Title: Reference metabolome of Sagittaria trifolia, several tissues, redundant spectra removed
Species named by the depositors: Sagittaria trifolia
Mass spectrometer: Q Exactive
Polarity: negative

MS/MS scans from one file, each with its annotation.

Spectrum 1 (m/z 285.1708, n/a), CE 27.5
57.0344 [53] C3H5O-
59.0137 [78] C2H3O2-
97.0660 [122] C6H9O-
101.0608 [999] C5H9O2-
115.0766 [89] C6H11O2-
123.0814 [48] C8H11O-
125.0973 [964] C8H13O-
171.1026 [95] C9H15O3-
187.0974 [124] C9H15O4- (loss of C6H10O)
201.1133 [692] C10H17O4- (loss of C5H8O)
223.1701 [63] C14H23O2- (loss of CH2O3)
257.1754 [113] C14H25O4- (loss of CO)
267.1601 [222] C15H23O4- (loss of H2O)
285.1712 [158] C15H25O5- (precursor)
-> C15H25O5-; most likely C15H26O5 as [M-H]-. No structure assigned. (p = 0.98)

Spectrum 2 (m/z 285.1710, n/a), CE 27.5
59.0139 [171] C2H3O2-
97.0659 [90] C6H9O-
101.0609 [999] C5H9O2-
115.0765 [144] C6H11O2-
123.0810 [60] C8H11O-
125.0974 [944] C8H13O-
169.0861 [61]
171.1029 [304] C9H15O3-
187.0976 [142] C9H15O4- (loss of C6H10O)
201.1133 [655] C10H17O4- (loss of C5H8O)
202.9873 [151]
257.1758 [125] C14H25O4- (loss of CO)
267.1595 [263]
285.1704 [247] C15H25O5- (precursor)
-> C15H25O5-; most likely C15H26O5 as [M-H]-. No structure assigned. (p = 0.98)

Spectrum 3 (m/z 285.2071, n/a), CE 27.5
59.0138 [17] C2H3O2-
111.0817 [43] C7H11O-
113.0970 [18] C7H13O-
127.1129 [24] C8H15O-
141.0919 [10] C8H13O2-
155.1080 [25] C9H15O2-
157.0871 [109] C8H13O3-
202.9880 [16]
221.1912 [10] C15H25O- (loss of CH2O2 + H2O)
239.2029 [11] C15H27O2- (loss of CH2O2)
249.1868 [19] C16H25O2- (loss of 2 H2O)
267.1968 [25] C16H27O3- (loss of H2O)
283.1914 [24]
285.2072 [999] C16H29O4- (precursor)
-> Ion formula C16H29O4-; adduct and structure open. (p = 0.99)

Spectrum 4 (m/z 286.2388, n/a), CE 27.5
59.0137 [9] C2H3O2-
61.9882 [18]
70.0297 [5] C3H4NO-
70.9382 [7]
74.0611 [26] C3H8NO-
118.0510 [11] C4H8NO3-
125.8732 [9]
175.1754 [6]
240.2327 [32] C15H30NO- (loss of CH2O2)
242.2127 [20] C14H28NO2- (loss of C2H4O)
243.1742 [8]
268.2274 [7]
284.2238 [7]
286.2389 [999] C16H32NO3- (precursor)
-> Ion formula C16H32NO3-; adduct and structure open. (p = 1.00)

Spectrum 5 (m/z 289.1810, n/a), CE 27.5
57.0345 [39] C3H5O-
59.0138 [51] C2H3O2-
61.9884 [97]
97.0656 [41] C6H9O-
119.0866 [470] C9H11-
125.0970 [112] C8H13O-
137.0972 [45] C9H13O-
160.8421 [47]
185.1180 [73] C10H17O3-
193.1237 [71] C12H17O2- (loss of C6H8O)
211.1337 [67] C12H19O3- (loss of C6H6)
245.1922 [45] C17H25O- (loss of CO2)
271.1674 [39]
289.1808 [999] C18H25O3- (precursor)
-> Ion formula C18H25O3-; adduct and structure open. (p = 1.00)

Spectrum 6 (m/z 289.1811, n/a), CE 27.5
57.0343 [35] C3H5O-
59.0137 [53] C2H3O2-
61.9882 [24]
83.0502 [26] C5H7O-
107.0867 [213] C8H11-
119.0865 [59] C9H11-
135.0818 [26] C9H11O-
137.0971 [114] C9H13O-
151.1121 [25] C10H15O-
191.1442 [14] C13H19O- (loss of C5H6O2)
197.1183 [36] C11H17O3- (loss of C7H8)
245.1902 [80]
271.1704 [17] C18H23O2- (loss of H2O)
289.1808 [999] C18H25O3- (precursor)
-> Ion formula C18H25O3-; adduct and structure open. Likely class: Fatty Acyls. (p = 1.00)

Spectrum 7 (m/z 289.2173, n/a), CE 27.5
59.0139 [15] C2H3O2-
84.0217 [353]
95.0503 [26] C6H7O-
261.2225 [33] C18H29O- (loss of CO)
271.2068 [350] C19H27O- (loss of H2O)
272.2105 [21]
289.2171 [999] C19H29O2- (precursor)
-> Ion formula C19H29O2-; adduct and structure open. (p = 0.99)

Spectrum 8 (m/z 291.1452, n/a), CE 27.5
59.0138 [999] C2H3O2-
71.0139 [43] C3H3O2-
101.0240 [83] C4H5O3-
203.1441 [55]
247.1339 [40]
249.1344 [94] C11H21O6- (loss of C2H2O)
-> C13H23O7-; most likely C13H24O7 as [M-H]-. No structure assigned. Likely class: Fatty Acyls. (p = 0.97)

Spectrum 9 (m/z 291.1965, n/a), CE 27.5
148.0897 [13]
150.1052 [10]
163.1129 [12] C11H15O-
165.1285 [218] C11H17O-
166.1318 [9]
247.2066 [111] C17H27O- (loss of CO2)
273.1861 [65] C18H25O2- (loss of H2O)
291.1967 [999] C18H27O3- (precursor)
-> Ion formula C18H27O3-; adduct and structure open. Likely class: Fatty Acyls. (p = 1.00)

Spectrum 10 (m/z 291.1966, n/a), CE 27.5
57.0344 [22] C3H5O-
93.0712 [14] C7H9-
97.0661 [20] C6H9O-
121.1023 [142] C9H13-
123.0815 [10] C8H11O-
125.0973 [74] C8H13O-
141.1287 [19] C9H17O-
185.1182 [151] C10H17O3-
197.1177 [39] C11H17O3- (loss of C7H10)
209.1182 [15] C12H17O3- (loss of C6H10)
211.1341 [21] C12H19O3- (loss of C6H8)
247.2067 [11] C17H27O- (loss of CO2)
273.1836 [10]
291.1967 [999] C18H27O3- (precursor)
-> Ion formula C18H27O3-; adduct and structure open. Likely class: Fatty Acyls. (p = 1.00)

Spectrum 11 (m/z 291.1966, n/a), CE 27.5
57.0345 [11] C3H5O-
59.0137 [27] C2H3O2-
71.0502 [225] C4H7O-
83.0502 [11] C5H7O-
97.0658 [65] C6H9O-
137.0969 [10] C9H13O-
151.1131 [11] C10H15O-
165.1284 [11] C11H17O-
207.1392 [26] C13H19O2- (loss of C5H8O)
219.1386 [30] C14H19O2- (loss of C4H8O)
235.1706 [26] C15H23O2- (loss of C3H4O)
247.2078 [32] C17H27O- (loss of CO2)
273.1852 [16]
291.1967 [999] C18H27O3- (precursor)
-> Ion formula C18H27O3-; adduct and structure open. Likely class: Fatty Acyls. (p = 1.00)

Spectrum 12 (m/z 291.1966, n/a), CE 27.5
57.0344 [15] C3H5O-
59.0139 [9] C2H3O2-
107.0866 [72] C8H11-
121.1024 [72] C9H13-
125.0974 [45] C8H13O-
139.1130 [36] C9H15O-
183.1028 [13] C10H15O3-
185.1187 [64] C10H17O3-
197.1180 [20] C11H17O3- (loss of C7H10)
199.1341 [38] C11H19O3- (loss of C7H8)
211.1332 [10]
247.2073 [19] C17H27O- (loss of CO2)
273.1866 [14] C18H25O2- (loss of H2O)
291.1966 [999] C18H27O3- (precursor)
-> Ion formula C18H27O3-; adduct and structure open. Likely class: Fatty Acyls. (p = 1.00)

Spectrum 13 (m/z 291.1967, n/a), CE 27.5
59.0137 [7] C2H3O2-
148.0893 [16] C10H12O-•
151.1124 [13] C10H15O-
153.1283 [11] C10H17O-
165.1284 [8] C11H17O-
175.1132 [9] C12H15O-
177.1283 [12] C12H17O-
203.1439 [8] C14H19O- (loss of C4H8O2)
223.1346 [7] C13H19O3- (loss of C5H8)
237.1492 [7] C14H21O3- (loss of C4H6)
247.1699 [42] C16H23O2- (loss of C2H4O)
247.2068 [67] C17H27O- (loss of CO2)
273.1862 [14] C18H25O2- (loss of H2O)
291.1966 [999] C18H27O3- (precursor)
-> Ion formula C18H27O3-; adduct and structure open. (p = 1.00)

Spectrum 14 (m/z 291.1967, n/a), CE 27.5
57.0342 [5] C3H5O-
59.0136 [13] C2H3O2-
69.0344 [6] C4H5O-
71.0502 [8] C4H7O-
119.0866 [19] C9H11-
121.0292 [7] C7H5O2-
121.1027 [6] C9H13-
125.0971 [5] C8H13O-
171.1029 [21] C9H15O3-
185.1178 [9] C10H17O3-
229.1940 [7]
247.2068 [63] C17H27O- (loss of CO2)
273.1859 [30] C18H25O2- (loss of H2O)
291.1965 [999] C18H27O3- (precursor)
-> Ion formula C18H27O3-; adduct and structure open. Likely class: Fatty Acyls. (p = 1.00)

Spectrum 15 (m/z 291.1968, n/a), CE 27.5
57.0343 [19] C3H5O-
59.0138 [35] C2H3O2-
111.0816 [48] C7H11O-
121.0294 [12] C7H5O2-
121.1024 [89] C9H13-
125.0974 [40] C8H13O-
167.1072 [12] C10H15O2-
177.1281 [14] C12H17O-
185.1184 [82] C10H17O3-
195.1388 [22] C12H19O2- (loss of C6H8O)
197.1182 [26] C11H17O3- (loss of C7H10)
247.2065 [18] C17H27O- (loss of CO2)
273.1858 [24] C18H25O2- (loss of H2O)
291.1965 [999] C18H27O3- (precursor)
-> Ion formula C18H27O3-; adduct and structure open. Likely class: Fatty Acyls. (p = 1.00)

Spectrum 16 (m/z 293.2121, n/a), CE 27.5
59.0138 [51] C2H3O2-
71.0137 [12] C3H3O2-
163.1126 [9] C11H15O-
192.1159 [15]
205.1234 [9] C13H17O2- (loss of C5H12O)
220.1468 [68] C14H20O2-•
221.1545 [163] C14H21O2- (loss of C4H8O)
222.1578 [9]
233.1912 [57] C16H25O- (loss of C2H4O2)
235.1339 [22] C14H19O3- (loss of C4H10)
236.1053 [113]
247.2064 [59] C17H27O- (loss of CH2O2)
249.1497 [15] C15H21O3- (loss of C3H8)
293.2119 [999] C18H29O3- (precursor)
-> Ion formula C18H29O3-; adduct and structure open. (p = 1.00)

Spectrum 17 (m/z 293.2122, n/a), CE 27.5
57.0345 [33] C3H5O-
59.0137 [24] C2H3O2-
96.9599 [15]
113.0973 [102] C7H13O-
124.0168 [16] C6H4O3-•
137.0968 [21] C9H13O-
183.1389 [30] C11H19O2-
195.1390 [24] C12H19O2- (loss of C6H10O)
220.1465 [52] C14H20O2-•
221.1544 [114] C14H21O2- (loss of C4H8O)
236.1054 [74]
249.2223 [22] C17H29O- (loss of CO2)
275.2009 [22]
293.2118 [999] C18H29O3- (precursor)
-> Ion formula C18H29O3-; adduct and structure open. (p = 1.00)

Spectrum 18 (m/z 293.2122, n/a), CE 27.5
59.0137 [42] C2H3O2-
209.1546 [999] C13H21O2- (loss of C5H8O)
210.1582 [46]
220.1463 [60]
221.1547 [120] C14H21O2- (loss of C4H8O)
236.1050 [104]
275.2016 [693] C18H27O2- (loss of H2O)
276.2053 [40]
293.2115 [921] C18H29O3- (precursor)
-> Ion formula C18H29O3-; adduct and structure open. Likely class: Fatty Acyls. (p = 1.00)

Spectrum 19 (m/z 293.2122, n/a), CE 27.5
71.0137 [9] C3H3O2-
96.9601 [9]
135.0450 [9] C8H7O2-
139.1129 [33] C9H15O-
152.0113 [11]
153.1283 [18] C10H17O-
191.1806 [35] C14H23-
193.1601 [12] C13H21O-
219.0292 [11]
220.1471 [61] C14H20O2-•
221.1546 [115] C14H21O2- (loss of C4H8O)
236.1053 [76]
247.2060 [24]
293.2119 [999] C18H29O3- (precursor)
-> Ion formula C18H29O3-; adduct and structure open. (p = 1.00)

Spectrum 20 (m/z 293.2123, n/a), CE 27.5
61.9882 [15]
71.0023 [6]
71.0138 [9] C3H3O2-
96.9598 [14]
151.1131 [8] C10H15O-
177.1283 [36] C12H17O-
193.1595 [17] C13H21O-
194.9279 [8]
220.1466 [31] C14H20O2-•
221.1547 [79] C14H21O2- (loss of C4H8O)
236.1051 [60]
249.2221 [33] C17H29O- (loss of CO2)
275.2012 [17] C18H27O2- (loss of H2O)
293.2119 [999] C18H29O3- (precursor)
-> Ion formula C18H29O3-; adduct and structure open. (p = 1.00)

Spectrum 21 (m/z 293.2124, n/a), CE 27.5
57.0344 [22] C3H5O-
59.0137 [48] C2H3O2-
61.9882 [34]
71.0137 [24] C3H3O2-
71.0503 [62] C4H7O-
220.1468 [63] C14H20O2-•
221.1547 [167] C14H21O2- (loss of C4H8O)
223.1701 [52] C14H23O2- (loss of C4H6O)
231.2115 [27] C17H27- (loss of CH2O3)
235.1702 [331] C15H23O2- (loss of C3H6O)
236.1059 [82]
236.1735 [20]
275.2015 [367] C18H27O2- (loss of H2O)
293.2119 [999] C18H29O3- (precursor)
-> Ion formula C18H29O3-; adduct and structure open. Likely class: Fatty Acyls. (p = 1.00)

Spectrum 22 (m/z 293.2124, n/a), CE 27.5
61.9882 [46]
71.0140 [19] C3H3O2-
96.9603 [21]
125.0970 [30] C8H13O-
152.0113 [22]
185.1188 [84] C10H17O3-
192.1165 [30] C12H16O2-•
193.1593 [24] C13H21O-
197.1175 [31]
220.1472 [96] C14H20O2-•
221.1548 [240] C14H21O2- (loss of C4H8O)
236.1054 [152]
275.2012 [26] C18H27O2- (loss of H2O)
293.2121 [999] C18H29O3- (precursor)
-> Ion formula C18H29O3-; adduct and structure open. (p = 1.00)

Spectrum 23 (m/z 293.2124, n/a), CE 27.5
59.0137 [22] C2H3O2-
139.1130 [15] C9H15O-
151.1129 [23] C10H15O-
169.1235 [17] C10H17O2-
192.1155 [16]
193.1594 [16] C13H21O-
197.1183 [253] C11H17O3- (loss of C7H12)
198.1211 [13]
220.1466 [30] C14H20O2-•
221.1544 [75] C14H21O2- (loss of C4H8O)
231.2112 [14] C17H27- (loss of CH2O3)
236.1055 [57]
275.2014 [188] C18H27O2- (loss of H2O)
293.2121 [999] C18H29O3- (precursor)
-> Ion formula C18H29O3-; adduct and structure open. Likely class: Fatty Acyls. (p = 1.00)

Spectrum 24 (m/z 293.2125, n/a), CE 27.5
57.0343 [43] C3H5O-
59.0137 [42] C2H3O2-
61.9882 [51]
113.0973 [189] C7H13O-
152.9177 [22]
179.1080 [24] C11H15O2-
192.1156 [20]
194.9290 [21]
195.1388 [29] C12H19O2- (loss of C6H10O)
220.1468 [104] C14H20O2-•
221.1546 [222] C14H21O2- (loss of C4H8O)
236.1058 [170]
249.2232 [27] C17H29O- (loss of CO2)
293.2122 [999] C18H29O3- (precursor)
-> Ion formula C18H29O3-; adduct and structure open. (p = 1.00)

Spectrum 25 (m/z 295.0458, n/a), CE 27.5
59.0138 [77] C2H3O2-
87.0088 [78] C3H3O3-
112.9882 [81] C4HO4-
119.0503 [534] C8H7O-
163.0402 [999] C9H7O3-
-> C13H11O8-; most likely C13H12O8 as [M-H]-. No structure assigned. Likely class: Cinnamic acids and derivatives. (p = 1.00).
Candidates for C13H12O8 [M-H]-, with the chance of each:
Coutaric acid, O=C(C=Cc1ccc(O)cc1)OC(C(=O)O)C(O)C(=O)O: 0.46
O=C(C=Cc1ccc(O)cc1)OC(=O)C(O)C(O)C(=O)O: 0.05
something else: 0.49

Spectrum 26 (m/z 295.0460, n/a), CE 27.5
59.0138 [183] C2H3O2-
87.0088 [93] C3H3O3-
112.9881 [81] C4HO4-
119.0503 [568] C8H7O-
163.0401 [999] C9H7O3-
-> C13H11O8-; most likely C13H12O8 as [M-H]-. No structure assigned. Likely class: Cinnamic acids and derivatives. (p = 0.99).
Candidates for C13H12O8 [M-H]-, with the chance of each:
Coutaric acid, O=C(C=Cc1ccc(O)cc1)OC(C(=O)O)C(O)C(=O)O: 0.46
O=C(C=Cc1ccc(O)cc1)OC(=O)C(O)C(O)C(=O)O: 0.05
something else: 0.49

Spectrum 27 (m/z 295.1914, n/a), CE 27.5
59.0138 [33] C2H3O2-
111.0814 [107] C7H11O-
127.0765 [32] C7H11O2-
137.0970 [29] C9H13O-
157.0868 [31] C8H13O3-
179.1444 [31] C12H19O-
183.1382 [40]
185.0821 [35] C9H13O4-
186.0899 [50]
187.0977 [33] C9H15O4-
233.1912 [129] C16H25O- (loss of CH2O3)
251.2016 [39] C16H27O2- (loss of CO2)
277.1809 [309] C17H25O3- (loss of H2O)
295.1914 [999] C17H27O4- (precursor)
-> Ion formula C17H27O4-; adduct and structure open. (p = 1.00)

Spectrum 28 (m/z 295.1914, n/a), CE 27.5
170.0584 [29]
251.2016 [34] C16H27O2- (loss of CO2)
277.1806 [647] C17H25O3- (loss of H2O)
278.1842 [45]
295.1913 [999] C17H27O4- (precursor)
-> Ion formula C17H27O4-; adduct and structure open. (p = 1.00)

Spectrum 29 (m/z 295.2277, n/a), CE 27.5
57.0345 [5] C3H5O-
59.0137 [9] C2H3O2-
141.1285 [13] C9H17O-
151.1128 [6] C10H15O-
153.1292 [6] C10H17O-
169.1235 [29] C10H17O2-
171.1028 [6] C9H15O3-
197.1185 [24] C11H17O3- (loss of C7H14)
251.2370 [5]
277.2173 [83] C18H29O2- (loss of H2O)
278.2209 [6]
295.2277 [999] C18H31O3- (precursor)
-> Ion formula C18H31O3-; adduct and structure open. Likely class: Fatty Acyls. (p = 1.00)

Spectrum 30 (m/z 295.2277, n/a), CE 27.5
57.0344 [7] C3H5O-
97.0660 [6] C6H9O-
123.0824 [5] C8H11O-
125.0971 [43] C8H13O-
141.1287 [15] C9H17O-
151.1129 [19] C10H15O-
251.2377 [19] C17H31O- (loss of CO2)
269.1063 [5]
295.2278 [999] C18H31O3- (precursor)
-> Ion formula C18H31O3-; adduct and structure open. (p = 1.00)
